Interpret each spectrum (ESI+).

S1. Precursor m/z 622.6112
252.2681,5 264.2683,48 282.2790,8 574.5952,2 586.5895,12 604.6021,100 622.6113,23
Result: [M+H]+ of Cer 18:1;O2/22:0, C40H79NO3 (rule-based lipid annotation). Double-bond positions are not determined. It comes off at 508 s.
Peak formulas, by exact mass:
  252.2681 C17H34N+
  264.2683 C18H34N+
  282.2790 C18H36NO+
  586.5895 C40H76NO+ (loss of 2 H2O)
  604.6021 C40H78NO2+ (loss of H2O)
  622.6113 C40H80NO3+ (precursor)

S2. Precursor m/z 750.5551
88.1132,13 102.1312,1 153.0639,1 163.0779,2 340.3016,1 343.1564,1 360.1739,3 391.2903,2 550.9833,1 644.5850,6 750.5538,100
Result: Unknown. It comes off at 506 s.

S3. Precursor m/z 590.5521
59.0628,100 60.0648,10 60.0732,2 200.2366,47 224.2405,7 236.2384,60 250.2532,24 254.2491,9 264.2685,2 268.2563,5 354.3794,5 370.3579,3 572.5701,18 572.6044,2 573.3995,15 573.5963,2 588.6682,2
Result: No annotation. It comes off at 498 s.

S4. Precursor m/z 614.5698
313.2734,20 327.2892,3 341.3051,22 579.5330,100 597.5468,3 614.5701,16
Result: Level 3: DG 16:0_18:0 | C37H72O5 | [M+NH4]+. It comes off at 505 s.
Peak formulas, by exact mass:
  313.2734 C19H37O3+
  341.3051 C21H41O3+
  579.5330 C37H71O4+ (loss of H2O + NH3)
  614.5701 C37H76NO5+ (precursor)

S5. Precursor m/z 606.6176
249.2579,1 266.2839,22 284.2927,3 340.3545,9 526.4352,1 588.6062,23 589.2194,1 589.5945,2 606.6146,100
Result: Composition C40H80NO2+; not identified further. Likely class: Sphingolipids. It comes off at 518 s.
Peak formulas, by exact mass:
  266.2839 C18H36N+
  588.6062 C40H78NO+ (loss of H2O)
  589.5945 C40H77O2+ (loss of NH3)
  606.6146 C40H80NO2+ (precursor)
Structure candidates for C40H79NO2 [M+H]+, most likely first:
  N-[(E,2S,3R)-3-hydroxyoctadec-4-en-2-yl]docosanamide, CCCCCCCCCCCCCC=CC(O)C(C)NC(=O)CCCCCCCCCCCCCCCCCCCCC: 0.43
  CCCCCCCCCCCCCC=CC(O)CCNC(=O)CCCCCCCCCCCCCCCCCCCCC (in silico): 0.03
  CCCCCCCCCCCCCC=CCC(CO)NC(=O)CCCCCCCCCCCCCCCCCCCCC (in silico): 0.03
  not listed: 0.51

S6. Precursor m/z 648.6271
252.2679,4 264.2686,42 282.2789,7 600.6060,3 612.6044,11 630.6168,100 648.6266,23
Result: Cer 18:1;O2/24:1, C42H81NO3, [M+H]+; ceramide by its class-specific fragments. It comes off at 511 s.
Peak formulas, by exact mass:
  264.2686 C18H34N+
  282.2789 C18H36NO+
  612.6044 C42H78NO+ (loss of 2 H2O)
  630.6168 C42H80NO2+ (loss of H2O)
  648.6266 C42H82NO3+ (precursor)

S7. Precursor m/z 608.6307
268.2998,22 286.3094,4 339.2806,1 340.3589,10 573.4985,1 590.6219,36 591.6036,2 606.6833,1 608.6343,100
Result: Ion C40H82NO2+, likely [M+H]+ of C40H81NO2; structure open. It comes off at 538 s.
Peak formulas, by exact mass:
  268.2998 C18H38N+
  286.3094 C18H40NO+
  340.3589 C22H46NO+
  590.6219 C40H80NO+ (loss of H2O)
  591.6036 C40H79O2+ (loss of NH3)
  608.6343 C40H82NO2+ (precursor)
Structure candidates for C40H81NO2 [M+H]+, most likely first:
  N-[(2S,3R)-3-hydroxyoctadecan-2-yl]docosanamide, CCCCCCCCCCCCCCCCCCCCCC(=O)NC(C)C(O)CCCCCCCCCCCCCCC: 0.30
  CCCCCCCCCCCCCCCCCCCCCC(=O)NC(CO)CCCCCCCCCCCCCCCC (in silico): 0.05
  not listed: 0.65

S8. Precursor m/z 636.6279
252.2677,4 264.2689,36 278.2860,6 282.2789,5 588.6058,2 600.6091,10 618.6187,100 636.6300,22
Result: [M+H]+ of Cer 18:1;O2/23:0, C41H81NO3 (rule-based lipid annotation). It comes off at 520 s.
Peak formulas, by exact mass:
  264.2689 C18H34N+
  282.2789 C18H36NO+
  600.6091 C41H78NO+ (loss of 2 H2O)
  618.6187 C41H80NO2+ (loss of H2O)
  636.6300 C41H82NO3+ (precursor)

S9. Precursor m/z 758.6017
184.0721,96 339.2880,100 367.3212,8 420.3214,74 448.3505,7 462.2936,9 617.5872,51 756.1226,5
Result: Composition C43H85NO7P+; not identified further. Likely class: Glycerophospholipids. It comes off at 490 s.
Peak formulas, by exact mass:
  184.0721 C9H12O4+•
  339.2880 C21H39O3+
  367.3212 C23H43O3+
  420.3214 C22H47NO4P+
  617.5872 C41H77O3+ (loss of C2H8NO4P)

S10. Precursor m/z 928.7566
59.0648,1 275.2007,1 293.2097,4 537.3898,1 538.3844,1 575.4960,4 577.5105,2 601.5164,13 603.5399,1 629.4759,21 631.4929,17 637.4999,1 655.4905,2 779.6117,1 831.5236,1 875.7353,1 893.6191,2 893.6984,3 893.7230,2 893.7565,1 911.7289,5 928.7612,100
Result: Ion C57H102NO8+, likely [M+NH4]+ of C57H98O8; structure open. It comes off at 527 s.
Peak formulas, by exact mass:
  293.2097 C18H29O3+
  601.5164 C39H69O4+
  629.4759 C39H65O6+
  631.4929 C39H67O6+
  637.4999 C38H69O7+
  655.4905 C41H67O6+
  893.7230 C57H97O7+ (loss of H2O + NH3)
  911.7289 C57H99O8+ (loss of NH3)
  928.7612 C57H102NO8+ (precursor)

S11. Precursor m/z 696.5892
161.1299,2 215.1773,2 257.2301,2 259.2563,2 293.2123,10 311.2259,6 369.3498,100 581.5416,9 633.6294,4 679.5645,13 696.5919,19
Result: Ion C45H78NO4+, likely [M+NH4]+ of C45H74O4; structure open. It comes off at 534 s.
Peak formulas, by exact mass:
  293.2123 C18H29O3+
  369.3498 C27H45+
  679.5645 C45H75O4+ (loss of NH3)
  696.5919 C45H78NO4+ (precursor)

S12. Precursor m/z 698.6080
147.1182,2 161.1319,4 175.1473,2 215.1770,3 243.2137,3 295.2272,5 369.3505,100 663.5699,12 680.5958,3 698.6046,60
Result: Ion C45H80NO4+, likely [M+NH4]+ of C45H76O4; structure open. Likely class: Steroids and steroid derivatives. It comes off at 518 s.
Peak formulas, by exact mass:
  295.2272 C18H31O3+
  369.3505 C27H45+
  663.5699 C45H75O3+ (loss of H2O + NH3)
  698.6046 C45H80NO4+ (precursor)

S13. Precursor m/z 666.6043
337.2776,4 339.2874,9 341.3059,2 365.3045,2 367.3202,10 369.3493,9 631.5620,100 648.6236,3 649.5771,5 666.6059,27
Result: Ion C41H80NO5+, likely [M+NH4]+ of C41H76O5; structure open. It comes off at 515 s.
Peak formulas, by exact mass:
  339.2874 C21H39O3+
  367.3202 C23H43O3+
  631.5620 C41H75O4+ (loss of H2O + NH3)
  649.5771 C41H77O5+ (loss of NH3)
  666.6059 C41H80NO5+ (precursor)

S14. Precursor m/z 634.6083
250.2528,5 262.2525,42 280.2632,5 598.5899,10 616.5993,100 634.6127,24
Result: Ion C41H80NO3+, likely [M+H]+ of C41H79NO3; structure open. It comes off at 500 s.
Peak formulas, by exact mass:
  250.2528 C17H32N+
  262.2525 C18H32N+
  280.2632 C18H34NO+
  598.5899 C41H76NO+ (loss of 2 H2O)
  616.5993 C41H78NO2+ (loss of H2O)
  634.6127 C41H80NO3+ (precursor)

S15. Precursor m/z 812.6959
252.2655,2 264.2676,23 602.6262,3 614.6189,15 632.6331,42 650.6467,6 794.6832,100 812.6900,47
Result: Ion C48H94NO8+, likely [M+H]+ of C48H93NO8; structure open. Likely class: Sphingolipids. It comes off at 506 s.
Peak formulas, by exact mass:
  264.2676 C18H34N+
  632.6331 C42H82NO2+ (loss of C6H12O6)
  650.6467 C42H84NO3+ (loss of C6H10O5)
  794.6832 C48H92NO7+ (loss of H2O)
  812.6900 C48H94NO8+ (precursor)

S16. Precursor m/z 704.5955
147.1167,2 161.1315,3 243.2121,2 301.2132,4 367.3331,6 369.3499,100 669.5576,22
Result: [M+NH4]+ of CE 20:5;O, C47H74O3. It comes off at 543 s.
Peak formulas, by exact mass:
  369.3499 C27H45+
  669.5576 C47H73O2+ (loss of H2O + NH3)

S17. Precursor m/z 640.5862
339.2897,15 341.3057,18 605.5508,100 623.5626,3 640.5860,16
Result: Ion C39H78NO5+, likely [M+NH4]+ of C39H74O5; structure open. It comes off at 511 s.
Peak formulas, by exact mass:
  339.2897 C21H39O3+
  341.3057 C21H41O3+
  605.5508 C39H73O4+ (loss of H2O + NH3)
  640.5860 C39H78NO5+ (precursor)

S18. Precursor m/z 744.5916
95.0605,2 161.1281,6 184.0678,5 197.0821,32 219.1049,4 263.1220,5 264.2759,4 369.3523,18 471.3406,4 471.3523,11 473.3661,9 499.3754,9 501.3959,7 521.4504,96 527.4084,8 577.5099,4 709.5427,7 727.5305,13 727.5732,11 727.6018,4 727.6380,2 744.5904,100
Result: Unknown. It comes off at 537 s.

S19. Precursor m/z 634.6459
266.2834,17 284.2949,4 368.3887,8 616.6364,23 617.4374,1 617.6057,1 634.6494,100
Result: Composition C42H84NO2+; not identified further. It comes off at 546 s.
Peak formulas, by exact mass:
  266.2834 C18H36N+
  284.2949 C18H38NO+
  368.3887 C24H50NO+
  616.6364 C42H82NO+ (loss of H2O)
  634.6494 C42H84NO2+ (precursor)

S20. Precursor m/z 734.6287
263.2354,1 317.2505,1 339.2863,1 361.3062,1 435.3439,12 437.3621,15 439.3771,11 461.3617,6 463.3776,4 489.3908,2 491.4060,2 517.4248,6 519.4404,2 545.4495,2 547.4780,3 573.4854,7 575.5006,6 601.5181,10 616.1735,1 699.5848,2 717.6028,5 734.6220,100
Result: Formula only (level 4): ion C45H84NO6+; adduct uncertain. It comes off at 544 s.
Peak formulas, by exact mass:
  263.2354 C18H31O+
  437.3621 C27H49O4+
  439.3771 C27H51O4+
  461.3617 C29H49O4+
  463.3776 C29H51O4+
  489.3908 C31H53O4+
  517.4248 C33H57O4+
  519.4404 C33H59O4+
  573.4854 C37H65O4+ (loss of C8H19NO2)
  575.5006 C37H67O4+ (loss of C8H17NO2)
  601.5181 C39H69O4+ (loss of C6H15NO2)
  717.6028 C45H81O6+ (loss of NH3)
  734.6220 C45H84NO6+ (precursor)

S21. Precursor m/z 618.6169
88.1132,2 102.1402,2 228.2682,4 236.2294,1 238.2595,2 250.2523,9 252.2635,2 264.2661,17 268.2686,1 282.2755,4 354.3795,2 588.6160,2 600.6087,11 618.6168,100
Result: Precursor ion composition C41H80NO2+; no structure assigned. It comes off at 526 s.
Peak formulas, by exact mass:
  228.2682 C15H34N+
  250.2523 C17H32N+
  600.6087 C41H78NO+ (loss of H2O)
  618.6168 C41H80NO2+ (precursor)

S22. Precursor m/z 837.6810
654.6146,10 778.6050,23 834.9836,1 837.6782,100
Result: [M+Na]+ of SM 42:1;O2, C47H95N2O6P. It comes off at 492 s.
Peak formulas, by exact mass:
  778.6050 C44H86NNaO6P+ (loss of C3H9N)
  837.6782 C47H95N2NaO6P+ (precursor)

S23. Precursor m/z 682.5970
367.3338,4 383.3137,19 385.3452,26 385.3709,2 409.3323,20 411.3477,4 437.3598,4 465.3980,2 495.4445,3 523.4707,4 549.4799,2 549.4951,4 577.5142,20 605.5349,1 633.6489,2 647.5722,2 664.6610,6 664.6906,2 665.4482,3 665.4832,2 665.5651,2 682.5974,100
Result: Lipid: TG 38:1 (C41H76O6, [M+NH4]+). It comes off at 536 s.
Peak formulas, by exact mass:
  367.3338 C27H43+
  383.3137 C23H43O4+
  409.3323 C25H45O4+
  411.3477 C25H47O4+
  437.3598 C27H49O4+
  523.4707 C33H63O4+ (loss of C8H17NO2)
  682.5974 C41H80NO6+ (precursor)

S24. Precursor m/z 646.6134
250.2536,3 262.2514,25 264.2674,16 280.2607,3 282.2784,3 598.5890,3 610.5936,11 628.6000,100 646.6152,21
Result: Ion C42H80NO3+, likely [M+H]+ of C42H79NO3; structure open. It comes off at 490 s.
Peak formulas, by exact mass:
  262.2514 C18H32N+
  264.2674 C18H34N+
  610.5936 C42H76NO+ (loss of 2 H2O)
  628.6000 C42H78NO2+ (loss of H2O)
  646.6152 C42H80NO3+ (precursor)

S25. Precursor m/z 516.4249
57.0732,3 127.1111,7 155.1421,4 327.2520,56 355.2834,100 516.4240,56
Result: Composition C29H58NO6+; not identified further. It comes off at 505 s.
Peak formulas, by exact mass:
  127.1111 C8H15O+
  155.1421 C10H19O+
  327.2520 C19H35O4+ (loss of C10H23NO2)
  355.2834 C21H39O4+ (loss of C8H19NO2)
  516.4240 C29H58NO6+ (precursor)

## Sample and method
Run type: pooled QC
Method: positive mode
Title: Metabolomics Workbench ST000699 - GNPS - Human vitreous amino acid & lipid analysis
Accession: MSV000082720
